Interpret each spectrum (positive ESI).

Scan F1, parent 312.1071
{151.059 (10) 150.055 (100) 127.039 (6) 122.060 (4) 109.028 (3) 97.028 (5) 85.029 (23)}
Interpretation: Ion formula probably C14H18NO7+. Another ion of the same compound would help confirm this. Estimated probability 0.71. It comes off at 33 s.

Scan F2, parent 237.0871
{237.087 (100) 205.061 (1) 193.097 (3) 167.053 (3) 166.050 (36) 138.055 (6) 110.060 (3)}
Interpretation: Fragment formulas: 193.097 C10H13N2O2+, 166.050 C8H8NO3+, 138.055 C7H8NO2+, 110.060 C6H8NO+. C11H13N2O4+; most likely C11H12N2O4 as [M+H]+. No structure assigned. Estimated probability 0.86. It comes off at 36 s.

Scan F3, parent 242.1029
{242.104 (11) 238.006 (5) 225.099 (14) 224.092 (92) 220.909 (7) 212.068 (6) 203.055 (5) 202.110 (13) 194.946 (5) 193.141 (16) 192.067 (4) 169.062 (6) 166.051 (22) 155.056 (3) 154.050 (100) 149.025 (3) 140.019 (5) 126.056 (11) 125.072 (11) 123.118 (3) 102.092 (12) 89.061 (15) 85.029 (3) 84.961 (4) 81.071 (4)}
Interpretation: Peaks explained: 224.092 C11H14NO4+, 166.051 C8H8NO3+, 154.050 C7H8NO3+, 89.061 C4H9O2+. C11H16NO5+; most likely C11H15NO5 as [M+H]+. No structure assigned. Estimated probability 0.94. It comes off at 74 s.

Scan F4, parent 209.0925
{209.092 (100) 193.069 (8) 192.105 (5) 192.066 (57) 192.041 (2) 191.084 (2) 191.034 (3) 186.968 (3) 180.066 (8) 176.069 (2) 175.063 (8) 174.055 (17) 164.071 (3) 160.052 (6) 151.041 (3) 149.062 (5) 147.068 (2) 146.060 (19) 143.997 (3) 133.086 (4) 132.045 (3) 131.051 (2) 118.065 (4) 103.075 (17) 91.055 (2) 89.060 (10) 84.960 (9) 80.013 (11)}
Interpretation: Ion formula C10H13N2O3+; adduct and structure open. Estimated probability 0.99. It comes off at 81 s.
Ranked candidates for C10H9NO3 [M+NH4]+: 7-(hydroxyamino)-4-methylchromen-2-one, Cc1cc(=O)oc2cc(NO)ccc12 0.17; not listed 0.83

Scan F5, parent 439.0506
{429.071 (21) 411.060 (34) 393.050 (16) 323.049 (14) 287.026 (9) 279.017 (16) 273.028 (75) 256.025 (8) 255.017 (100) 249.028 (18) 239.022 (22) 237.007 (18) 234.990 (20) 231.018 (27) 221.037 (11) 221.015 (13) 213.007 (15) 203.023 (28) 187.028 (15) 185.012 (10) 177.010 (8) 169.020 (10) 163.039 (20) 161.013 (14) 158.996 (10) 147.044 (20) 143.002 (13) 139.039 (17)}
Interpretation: Not annotated. It comes off at 105 s.

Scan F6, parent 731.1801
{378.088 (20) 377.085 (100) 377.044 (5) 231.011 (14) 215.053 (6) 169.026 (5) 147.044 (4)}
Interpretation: Fragment formulas: 377.085 C16H18NaO9+, 231.011 C6H8NaO8+, 215.053 C7H12NaO6+. Ion formula C32H36NaO18+; adduct and structure open. Estimated probability 0.99. It comes off at 106 s.

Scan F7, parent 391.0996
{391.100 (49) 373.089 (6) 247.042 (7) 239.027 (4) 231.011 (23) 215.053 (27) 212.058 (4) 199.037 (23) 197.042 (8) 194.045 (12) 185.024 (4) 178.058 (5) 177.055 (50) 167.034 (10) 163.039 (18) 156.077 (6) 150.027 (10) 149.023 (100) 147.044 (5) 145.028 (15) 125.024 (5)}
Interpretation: Peaks explained: 215.053 C7H12NaO6+, 177.055 C10H9O3+, 149.023 C8H5O3+. 3-O-Feruloylquinic acid, COc1cc(C=CC(=O)OC2CC(O)(C(=O)O)CC(O)C2O)ccc1O or a close isomer (C17H20O9, [M+Na]+). Class: Organooxygen compounds. Estimated probability 0.99. It comes off at 107 s.
Ranked candidates for C17H20O9 [M+Na]+: 3-O-Feruloylquinic acid, COc1cc(C=CC(=O)OC2CC(O)(C(=O)O)CC(O)C2O)ccc1O 0.36; 4-Feruloylquinic acid, COc1cc(C=CC(=O)OC2C(O)CC(O)(C(=O)O)CC2O)ccc1O 0.09; COc1ccc(C=CC(=O)OC2C(O)CC(O)(C(=O)O)CC2O)cc1O 0.04; COc1ccc(C=CC(=O)OC2CC(O)(C(=O)O)CC(O)C2O)cc1O 0.03; not listed 0.48

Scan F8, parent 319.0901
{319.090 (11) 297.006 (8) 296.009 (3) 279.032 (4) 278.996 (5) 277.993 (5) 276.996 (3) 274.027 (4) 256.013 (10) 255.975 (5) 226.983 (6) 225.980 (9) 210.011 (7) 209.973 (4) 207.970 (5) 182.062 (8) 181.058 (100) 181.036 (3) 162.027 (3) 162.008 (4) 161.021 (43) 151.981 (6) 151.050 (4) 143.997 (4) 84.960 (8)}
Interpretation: Main product ions: 181.058 C6H10N2NaO3+, 161.021 C7H6NaO3+. C13H16N2NaO6+; most likely C13H16N2O6 as [M+Na]+. No structure assigned. Estimated probability 0.90. It comes off at 108 s.

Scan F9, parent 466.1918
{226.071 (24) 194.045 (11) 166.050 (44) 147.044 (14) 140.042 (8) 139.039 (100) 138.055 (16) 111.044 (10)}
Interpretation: Assigned ions: 226.071 C10H12NO5+, 194.045 C9H8NO4+, 166.050 C8H8NO3+, 147.044 C9H7O2+, 139.039 C7H7O3+, 138.055 C7H8NO2+. Ion formula probably C19H32NO12+. Estimated probability 0.68. It comes off at 114 s.

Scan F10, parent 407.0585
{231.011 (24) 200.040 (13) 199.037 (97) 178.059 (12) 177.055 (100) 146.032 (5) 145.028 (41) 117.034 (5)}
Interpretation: Main product ions: 231.011 C6H8NaO8+, 199.037 C10H8NaO3+, 177.055 C10H9O3+, 145.028 C9H5O2+. C16H16NaO11+; most likely C16H16O11 as [M+Na]+. No structure assigned. Estimated probability 0.99. It comes off at 124 s.
Ranked candidates for C16H16O11 [M+Na]+: 2-Feruloylhydroxycitric acid, COc1cc(C=CC(=O)OC(C(=O)O)C(O)(CC(=O)O)C(=O)O)ccc1O 0.45; not listed 0.55

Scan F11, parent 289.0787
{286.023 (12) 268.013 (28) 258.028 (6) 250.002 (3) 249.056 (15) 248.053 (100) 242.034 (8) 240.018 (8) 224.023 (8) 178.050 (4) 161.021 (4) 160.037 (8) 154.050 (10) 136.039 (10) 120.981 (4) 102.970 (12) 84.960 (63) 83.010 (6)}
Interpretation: Not annotated. It comes off at 126 s.

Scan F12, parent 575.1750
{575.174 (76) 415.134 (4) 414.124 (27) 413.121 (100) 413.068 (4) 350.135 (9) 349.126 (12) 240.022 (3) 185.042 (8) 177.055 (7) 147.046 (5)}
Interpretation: Main product ions: 415.134 C20H24NaO8+, 413.121 C20H22NaO8+, 349.126 C16H22NaO7+, 185.042 C6H10NaO5+, 177.055 C10H9O3+. C26H32NaO13+; most likely C26H32O13 as [M+Na]+. No structure assigned. Estimated probability 0.98. It comes off at 126 s.

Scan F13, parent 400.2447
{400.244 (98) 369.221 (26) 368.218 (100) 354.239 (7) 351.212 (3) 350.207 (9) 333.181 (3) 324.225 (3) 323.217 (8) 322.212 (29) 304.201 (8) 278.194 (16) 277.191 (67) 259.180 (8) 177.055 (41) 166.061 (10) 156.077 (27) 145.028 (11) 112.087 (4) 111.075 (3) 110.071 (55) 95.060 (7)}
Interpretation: Fragments: 368.218 C18H30N3O5+, 322.212 C17H28N3O3+, 277.191 C16H25N2O2+, 177.055 C10H9O3+, 156.077 C6H10N3O2+, 110.071 C5H8N3+. Ion formula probably C19H34N3O6+. Estimated probability 0.51. It comes off at 131 s.

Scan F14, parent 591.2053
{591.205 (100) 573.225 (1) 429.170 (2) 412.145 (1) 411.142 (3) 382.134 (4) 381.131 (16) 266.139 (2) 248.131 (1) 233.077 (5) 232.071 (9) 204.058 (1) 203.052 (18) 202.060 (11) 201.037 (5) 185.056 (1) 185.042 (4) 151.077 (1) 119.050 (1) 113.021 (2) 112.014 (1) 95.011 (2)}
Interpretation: Main product ions: 381.131 C20H22NaO6+, 233.077 C11H14NaO4+, 203.052 C6H12NaO6+, 201.037 C6H10NaO6+. C27H36NaO13+; most likely C27H36O13 as [M+Na]+. No structure assigned. Estimated probability 0.85. It comes off at 132 s.
Ranked candidates for C27H36O13 [M+Na]+: COc1cc(C=CCO)ccc1OC(CO)C(OC1OC(CO)C(O)C(O)C1O)c1cc(OC)c(O)c(OC)c1 0.49; Guaiacylglycerol beta-sinapyl ether 7-O-glucoside, COc1cc(C(OC2OC(CO)C(O)C(O)C2O)C(CO)Oc2c(OC)cc(C=CCO)cc2OC)ccc1O 0.07; Citrusin B, COc1cc(C(O)C(CO)Oc2c(OC)cc(C=CCO)cc2OC)ccc1OC1OC(CO)C(O)C(O)C1O 0.05; not listed 0.39

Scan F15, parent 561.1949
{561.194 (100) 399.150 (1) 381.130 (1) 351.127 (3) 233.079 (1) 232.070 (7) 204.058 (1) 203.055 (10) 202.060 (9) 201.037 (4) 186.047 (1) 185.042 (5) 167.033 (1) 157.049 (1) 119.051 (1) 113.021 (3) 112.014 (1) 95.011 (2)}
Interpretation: Fragments: 203.055 C8H11O6+, 201.037 C6H10NaO6+, 185.042 C6H10NaO5+. [M+Na]+ of C26H34O12; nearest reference COc1ccc(C(OC2OC(CO)C(O)C(O)C2O)C(CO)Oc2ccc(C=CCO)cc2OC)cc1O, or a close isomer. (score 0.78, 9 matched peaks). It comes off at 134 s.

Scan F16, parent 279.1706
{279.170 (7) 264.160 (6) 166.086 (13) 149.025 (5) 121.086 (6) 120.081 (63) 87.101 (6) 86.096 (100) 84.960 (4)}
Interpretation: Assigned ions: 166.086 C9H12NO2+, 120.081 C8H10N+, 86.096 C5H12N+. Level 3: C15H22N2O3 | [M+H]+ | H-Leu-Phe-OH or isomer | CC(C)CC(N)C(=O)NC(Cc1ccccc1)C(=O)O. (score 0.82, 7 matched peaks). It comes off at 135 s.

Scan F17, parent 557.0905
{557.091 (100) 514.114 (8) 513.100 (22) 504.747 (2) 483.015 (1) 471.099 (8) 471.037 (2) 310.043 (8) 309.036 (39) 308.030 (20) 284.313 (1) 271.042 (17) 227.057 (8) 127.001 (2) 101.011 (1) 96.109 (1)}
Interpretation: Main product ions: 513.100 C23H22NaO12+, 309.036 C15H10NaO6+, 271.042 C9H12NaO8+, 127.001 C3H4NaO4+. C24H22NaO14+; most likely C24H22O14 as [M+Na]+. No structure assigned. Class: Flavonoids. Estimated probability 0.95. It comes off at 173 s.
Ranked candidates for C24H22O14 [M+Na]+: UNII-Y21Y84KXUM, O=C(O)CC(=O)OCC1OC(Oc2c(-c3ccc(O)cc3)oc3cc(O)cc(O)c3c2=O)C(O)C(O)C1O 0.49; O=C(O)CC(=O)OC1C(O)C(CO)OC(Oc2c(-c3ccc(O)cc3)oc3cc(O)cc(O)c3c2=O)C1O 0.13; O=C(O)CC(=O)OC1C(CO)OC(Oc2c(-c3ccc(O)cc3)oc3cc(O)cc(O)c3c2=O)C(O)C1O 0.11; not listed 0.27

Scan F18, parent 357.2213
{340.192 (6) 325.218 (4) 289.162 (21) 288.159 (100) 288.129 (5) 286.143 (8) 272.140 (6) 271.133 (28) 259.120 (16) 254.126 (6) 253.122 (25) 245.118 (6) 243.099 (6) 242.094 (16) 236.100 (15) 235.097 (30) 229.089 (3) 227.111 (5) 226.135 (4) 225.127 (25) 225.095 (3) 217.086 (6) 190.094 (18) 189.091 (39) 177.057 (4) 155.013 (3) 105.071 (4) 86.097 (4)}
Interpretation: No annotation. It comes off at 175 s.

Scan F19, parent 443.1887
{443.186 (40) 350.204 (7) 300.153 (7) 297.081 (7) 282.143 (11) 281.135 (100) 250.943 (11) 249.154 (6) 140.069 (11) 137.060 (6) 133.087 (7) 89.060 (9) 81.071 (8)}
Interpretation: Fragment formulas: 281.135 C13H22NaO5+, 89.060 C4H9O2+, 81.071 C6H9+. C19H32NaO10+; most likely C19H32O10 as [M+Na]+. No structure assigned. Estimated probability 0.94. It comes off at 179 s.

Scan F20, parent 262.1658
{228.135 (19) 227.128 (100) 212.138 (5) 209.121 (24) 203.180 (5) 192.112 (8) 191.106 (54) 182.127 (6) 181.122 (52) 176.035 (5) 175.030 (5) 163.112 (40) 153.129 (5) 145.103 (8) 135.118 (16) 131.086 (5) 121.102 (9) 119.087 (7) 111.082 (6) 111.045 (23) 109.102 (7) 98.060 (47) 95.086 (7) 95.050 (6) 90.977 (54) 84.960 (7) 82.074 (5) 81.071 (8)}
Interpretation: Fragments: 227.128 C12H19O4+, 191.106 C12H15O2+, 181.122 C11H17O2+, 163.112 C11H15O+. Ion formula C12H24NO5+; adduct and structure open. Estimated probability 1.00. It comes off at 181 s.

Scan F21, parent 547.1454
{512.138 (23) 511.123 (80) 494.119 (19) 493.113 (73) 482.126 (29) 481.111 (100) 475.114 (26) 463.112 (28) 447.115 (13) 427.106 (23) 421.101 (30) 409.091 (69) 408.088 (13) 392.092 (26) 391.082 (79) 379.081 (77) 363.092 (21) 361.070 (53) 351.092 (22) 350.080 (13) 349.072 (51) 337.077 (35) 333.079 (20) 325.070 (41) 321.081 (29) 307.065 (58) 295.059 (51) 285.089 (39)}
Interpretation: Peaks explained: 511.123 C26H23O11+, 493.113 C26H21O10+, 481.111 C25H21O10+, 379.081 C21H15O7+. Ion formula C26H27O13+; adduct and structure open. Class: Flavonoids. Estimated probability 1.00. It comes off at 182 s.

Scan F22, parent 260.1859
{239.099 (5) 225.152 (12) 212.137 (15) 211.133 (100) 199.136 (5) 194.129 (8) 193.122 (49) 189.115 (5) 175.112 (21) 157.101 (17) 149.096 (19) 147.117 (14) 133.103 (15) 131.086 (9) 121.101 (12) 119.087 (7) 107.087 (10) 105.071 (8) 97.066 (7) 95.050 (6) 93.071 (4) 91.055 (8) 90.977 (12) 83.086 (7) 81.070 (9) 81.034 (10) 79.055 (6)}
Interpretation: Fragments: 211.133 C12H19O3+, 193.122 C12H17O2+, 175.112 C12H15O+. C13H26NO4+; most likely C13H22O4 as [M+NH4]+. No structure assigned. Estimated probability 0.98. It comes off at 184 s.

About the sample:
Species: Zea mays with Bacillus subtilis
Mass spectrometer: Q-Exactive
Preparation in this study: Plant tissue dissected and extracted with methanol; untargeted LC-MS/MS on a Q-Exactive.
Extract: methanol
Treatment: Bacillus subtilis inoculation
Material: corn plant tissue
Project: Corn-Bacillus Interaction V
Tags: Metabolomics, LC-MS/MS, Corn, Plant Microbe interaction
